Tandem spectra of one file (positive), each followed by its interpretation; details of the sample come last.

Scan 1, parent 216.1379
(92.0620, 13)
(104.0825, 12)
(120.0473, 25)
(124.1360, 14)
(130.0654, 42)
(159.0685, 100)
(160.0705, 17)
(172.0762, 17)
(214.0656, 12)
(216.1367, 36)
Likely formula C14H17NO ([M+H]+, ion C14H18NO+). RT 4.5 min.
Peak assignments: 130.0654: C9H8N+ (loss of C5H10O) | 172.0762: C11H10NO+ (loss of C3H8) | 216.1367: precursor
Candidates for C14H17NO [M+H]+, with the chance of each: 20% Pseudane V, CCCCCc1cc(=O)c2ccccc2[nH]1 | 4% 2-isopentylquinoline-4-one, CC(C)CCc1cc(=O)c2ccccc2[nH]1 | 76% none of these

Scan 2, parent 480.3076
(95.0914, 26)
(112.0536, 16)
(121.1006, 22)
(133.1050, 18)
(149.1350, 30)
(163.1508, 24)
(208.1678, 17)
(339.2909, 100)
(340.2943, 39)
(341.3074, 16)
Level 3: LPE 18:1 | C23H46NO7P | [M+H]+. Double-bond position and branching are not determined. RT 6.7 min.
Peak assignments: 121.1006: C9H13+ | 339.2909: C21H39O3+ | 341.3074: C21H41O3+

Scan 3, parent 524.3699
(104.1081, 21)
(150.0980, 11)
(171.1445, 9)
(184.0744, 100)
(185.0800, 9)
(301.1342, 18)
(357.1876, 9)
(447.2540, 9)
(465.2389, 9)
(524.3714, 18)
LPC 18:0, C26H54NO7P, [M+H]+; lysophosphatidylcholine by its class-specific fragments. Branching and the place of the chain on the backbone are not determined. RT 7.4 min.
Peak assignments: 104.1081: C5H14NO+ | 524.3714: precursor

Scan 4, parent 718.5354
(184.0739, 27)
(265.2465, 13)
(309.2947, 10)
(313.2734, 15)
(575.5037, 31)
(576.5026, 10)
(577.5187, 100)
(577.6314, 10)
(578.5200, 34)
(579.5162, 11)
The ion is C39H77NO8P+. Likely class: Glycerophospholipids. RT 7.5 min.
Peak assignments: 184.0739: C5H15NO4P+ | 313.2734: C19H37O3+ | 575.5037: C37H67O4+ | 577.5187: C37H69O4+

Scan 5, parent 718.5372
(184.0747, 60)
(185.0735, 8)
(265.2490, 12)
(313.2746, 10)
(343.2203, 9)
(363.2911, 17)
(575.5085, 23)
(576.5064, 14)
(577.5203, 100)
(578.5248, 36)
The ion is C39H77NO8P+. RT 8.0 min.
Peak assignments: 313.2746: C19H37O3+ | 363.2911: C23H39O3+ | 575.5085: C37H67O4+ | 577.5203: C37H69O4+

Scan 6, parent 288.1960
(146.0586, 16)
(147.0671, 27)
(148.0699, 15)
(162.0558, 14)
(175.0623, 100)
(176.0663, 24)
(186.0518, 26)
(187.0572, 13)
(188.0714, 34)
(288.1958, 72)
The ion is C18H26NO2+. Likely class: Quinolines and derivatives. RT 8.0 min.
Peak assignments: 162.0558: C9H8NO2+ | 188.0714: C11H10NO2+ | 288.1958: precursor

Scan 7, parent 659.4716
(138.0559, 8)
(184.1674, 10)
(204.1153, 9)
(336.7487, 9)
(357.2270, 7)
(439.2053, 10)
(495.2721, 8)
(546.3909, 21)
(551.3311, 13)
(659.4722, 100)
Not annotated. RT 8.2 min.

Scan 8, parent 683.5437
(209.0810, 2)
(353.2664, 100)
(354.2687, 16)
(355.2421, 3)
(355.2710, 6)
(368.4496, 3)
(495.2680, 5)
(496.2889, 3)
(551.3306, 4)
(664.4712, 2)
The ion is C38H76NaO8+. RT 8.3 min.

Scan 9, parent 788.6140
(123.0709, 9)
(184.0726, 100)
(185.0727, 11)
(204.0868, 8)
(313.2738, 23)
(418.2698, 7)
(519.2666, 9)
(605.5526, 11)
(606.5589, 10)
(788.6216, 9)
[M+H]+ of PC 36:1, C44H86NO8P (rule-based lipid annotation). Only the total of carbons and double bonds is known. RT 8.3 min.
Peak assignments: 184.0726: C5H15NO4P+ | 204.0868: C8H14NO5+ | 313.2738: C19H37O3+ | 418.2698: C21H41NO5P+ | 605.5526: C39H73O4+ | 788.6216: precursor

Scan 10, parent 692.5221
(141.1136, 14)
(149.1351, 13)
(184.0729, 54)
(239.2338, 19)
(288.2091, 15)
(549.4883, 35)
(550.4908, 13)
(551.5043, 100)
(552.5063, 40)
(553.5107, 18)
The ion is C37H75NO8P+. Likely class: Glycerophospholipids. RT 8.6 min.
Peak assignments: 184.0729: C5H15NO4P+ | 549.4883: C35H65O4+ | 551.5043: C35H67O4+

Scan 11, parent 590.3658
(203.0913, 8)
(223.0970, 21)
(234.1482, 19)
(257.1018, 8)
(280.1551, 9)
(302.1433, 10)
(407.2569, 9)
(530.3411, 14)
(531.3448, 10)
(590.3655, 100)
Unassigned. RT 8.7 min.

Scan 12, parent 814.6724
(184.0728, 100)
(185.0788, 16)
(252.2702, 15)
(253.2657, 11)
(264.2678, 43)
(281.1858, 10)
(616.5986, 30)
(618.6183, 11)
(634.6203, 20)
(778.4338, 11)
Precursor ion composition C47H93NO7P+; no structure assigned. RT 9.4 min.
Peak assignments: 184.0728: C5H15NO4P+ | 252.2702: C17H34N+ | 264.2678: C18H34N+ | 281.1858: C13H30O4P+ | 618.6183: C41H80NO2+

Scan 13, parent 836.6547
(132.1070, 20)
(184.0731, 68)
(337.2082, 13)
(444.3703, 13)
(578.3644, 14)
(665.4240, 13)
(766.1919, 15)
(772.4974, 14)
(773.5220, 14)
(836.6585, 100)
The ion is best explained as C49H91NO7P+. RT 10.0 min.
Peak assignments: 184.0731: C5H15NO4P+ | 836.6585: precursor

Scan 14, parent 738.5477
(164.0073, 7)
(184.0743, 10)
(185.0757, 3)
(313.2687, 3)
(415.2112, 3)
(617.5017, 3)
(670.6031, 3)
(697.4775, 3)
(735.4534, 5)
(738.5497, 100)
Level 3: PC O-34:5 | C42H76NO7P | [M+H]+. RT 10.6 min.

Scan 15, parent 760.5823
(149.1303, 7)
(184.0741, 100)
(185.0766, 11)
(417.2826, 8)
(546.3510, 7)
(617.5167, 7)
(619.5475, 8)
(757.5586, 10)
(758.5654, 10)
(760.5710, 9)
Level 3: PC 34:1 | C42H82NO8P | [M+H]+. Sum composition; the individual chains are not resolved. RT 10.8 min.
Peak assignments: 184.0741: C5H15NO4P+ | 546.3510: C28H53NO7P+ | 617.5167: C39H69O5+

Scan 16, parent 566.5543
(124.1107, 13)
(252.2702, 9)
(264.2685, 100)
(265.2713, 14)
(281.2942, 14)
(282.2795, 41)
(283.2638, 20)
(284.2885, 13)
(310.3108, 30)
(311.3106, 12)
Cer 18:1;O2/18:0, C36H71NO3, [M+H]+; ceramide by its class-specific fragments. Double-bond positions are not determined. RT 11.0 min.
Peak assignments: 252.2702: C17H34N+ | 264.2685: C18H34N+ | 282.2795: C18H36NO+ | 283.2638: C18H35O2+ | 310.3108: C20H40NO+

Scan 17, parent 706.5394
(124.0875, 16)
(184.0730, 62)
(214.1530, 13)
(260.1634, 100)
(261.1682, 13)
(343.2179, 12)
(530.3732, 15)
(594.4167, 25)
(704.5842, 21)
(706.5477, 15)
Level 3: PC 30:0 | C38H76NO8P | [M+H]+. Only the total of carbons and double bonds is known. RT 11.8 min.
Peak assignments: 184.0730: C5H15NO4P+ | 260.1634: C16H22NO2+ | 594.4167: C30H61NO8P+

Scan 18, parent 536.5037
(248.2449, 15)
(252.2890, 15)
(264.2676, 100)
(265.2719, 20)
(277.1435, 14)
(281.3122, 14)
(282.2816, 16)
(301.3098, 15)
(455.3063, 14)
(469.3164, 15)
[M+H]+ of Cer 18:1;O2/16:1, C34H65NO3 (rule-based lipid annotation). Double-bond positions are not determined. RT 11.8 min.
Peak assignments: 264.2676: C18H34N+ | 282.2816: C18H36NO+ | 301.3098: C19H41O2+

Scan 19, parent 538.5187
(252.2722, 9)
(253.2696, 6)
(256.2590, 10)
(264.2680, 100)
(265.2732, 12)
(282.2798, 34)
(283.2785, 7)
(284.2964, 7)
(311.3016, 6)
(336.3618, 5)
Level 3: Cer 18:1;O2/16:0 | C34H67NO3 | [M+H]+. RT 12.5 min.
Peak assignments: 264.2680: C18H34N+ | 282.2798: C18H36NO+ | 284.2964: C18H38NO+ | 336.3618: C23H46N+

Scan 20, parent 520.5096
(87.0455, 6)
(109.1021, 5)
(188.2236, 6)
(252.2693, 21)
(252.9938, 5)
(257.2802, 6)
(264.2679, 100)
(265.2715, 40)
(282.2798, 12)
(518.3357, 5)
Head-group and chain ions give ceramide: Cer 18:1;O2/16:0, C34H67NO3, [M+H-H2O]+. RT 12.5 min.
Peak assignments: 109.1021: C8H13+ | 252.2693: C17H34N+ | 264.2679: C18H34N+ | 282.2798: C18H36NO+

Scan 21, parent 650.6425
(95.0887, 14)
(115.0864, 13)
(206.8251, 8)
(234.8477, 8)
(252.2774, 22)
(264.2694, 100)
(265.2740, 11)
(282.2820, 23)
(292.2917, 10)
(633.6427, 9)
ceramide; Cer 18:1;O2/24:0; C42H83NO3; [M+H]+. Double-bond positions are not determined. RT 12.8 min.
Peak assignments: 264.2694: C18H34N+

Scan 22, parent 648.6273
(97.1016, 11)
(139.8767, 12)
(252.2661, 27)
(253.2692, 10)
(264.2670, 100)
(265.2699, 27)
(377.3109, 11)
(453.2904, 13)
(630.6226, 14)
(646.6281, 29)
ceramide; Cer 18:1;O2/24:1; C42H81NO3; [M+H]+. RT 12.8 min.
Peak assignments: 97.1016: C7H13+ | 264.2670: C18H34N+ | 630.6226: C42H80NO2+ (loss of H2O)

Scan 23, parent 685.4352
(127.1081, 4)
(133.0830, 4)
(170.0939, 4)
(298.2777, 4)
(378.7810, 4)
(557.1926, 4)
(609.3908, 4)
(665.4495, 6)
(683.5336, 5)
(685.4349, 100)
Unassigned. RT 12.8 min.

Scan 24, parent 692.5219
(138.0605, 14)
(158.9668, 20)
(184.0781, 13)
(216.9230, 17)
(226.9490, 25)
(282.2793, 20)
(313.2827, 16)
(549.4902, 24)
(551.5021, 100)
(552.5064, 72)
The ion is C37H75NO8P+. Likely class: Glycerophospholipids. RT 13.2 min.
Peak assignments: 282.2793: C18H36NO+ | 549.4902: C35H65O4+ | 551.5021: C35H67O4+

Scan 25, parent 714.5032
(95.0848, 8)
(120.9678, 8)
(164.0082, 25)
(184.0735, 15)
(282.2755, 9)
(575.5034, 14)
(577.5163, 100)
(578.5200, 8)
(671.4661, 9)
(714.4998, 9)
The ion is C37H74NNaO8P+. Likely class: Glycerophospholipids. Another ion of the same compound would help confirm this. RT 13.3 min.
Peak assignments: 95.0848: C7H11+ | 120.9678: C2H2O4P+ | 164.0082: C2H8NNaO4P+ | 575.5034: C35H68NaO4+ | 577.5163: C35H70NaO4+ | 671.4661: C35H69NaO8P+ (loss of C2H5N) | 714.4998: precursor

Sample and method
Organism listed for the study: Homo sapiens
MS platform: maXis
Preparation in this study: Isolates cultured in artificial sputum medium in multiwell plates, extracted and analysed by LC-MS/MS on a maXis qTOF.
Medium: artificial sputum medium
Material: culture
Title: CF Strains ASM Media
